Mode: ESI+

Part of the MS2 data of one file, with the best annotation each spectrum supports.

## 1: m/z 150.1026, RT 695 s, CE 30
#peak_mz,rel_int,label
68.050,8,C4H6N+ (C4H6N2 lost)
109.076,63,C6H9N2+ (C2H3N lost)
150.103,100,C8H12N3+ (precursor)
Which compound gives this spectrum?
Ion formula C8H12N3+; adduct and structure open. Estimated probability 1.00.

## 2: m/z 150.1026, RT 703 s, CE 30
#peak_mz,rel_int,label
68.050,9,C4H6N+ (C4H6N2 lost)
109.076,65,C6H9N2+ (C2H3N lost)
150.103,100,C8H12N3+ (precursor)
What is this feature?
Ion formula C8H12N3+; adduct and structure open. Estimated probability 0.99.

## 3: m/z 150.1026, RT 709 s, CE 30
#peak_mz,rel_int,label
68.050,4,C4H6N+ (C4H6N2 lost)
109.076,52,C6H9N2+ (C2H3N lost)
150.103,100,C8H12N3+ (precursor)
Identity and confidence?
Ion formula C8H12N3+; adduct and structure open. Estimated probability 0.99.

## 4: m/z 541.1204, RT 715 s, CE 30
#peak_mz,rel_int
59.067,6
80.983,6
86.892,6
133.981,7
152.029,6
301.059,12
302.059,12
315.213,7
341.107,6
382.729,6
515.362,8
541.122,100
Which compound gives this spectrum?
No confident match or formula.

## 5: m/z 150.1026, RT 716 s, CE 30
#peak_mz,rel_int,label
68.050,9,C4H6N+ (C4H6N2 lost)
109.076,67,C6H9N2+ (C2H3N lost)
150.103,100,C8H12N3+ (precursor)
What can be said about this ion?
Ion formula C8H12N3+; adduct and structure open. Estimated probability 1.00.

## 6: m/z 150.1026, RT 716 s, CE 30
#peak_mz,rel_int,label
68.050,9,C4H6N+ (C4H6N2 lost)
109.076,71,C6H9N2+ (C2H3N lost)
150.103,100,C8H12N3+ (precursor)
What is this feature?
Ion formula C8H12N3+; adduct and structure open. Estimated probability 0.99.
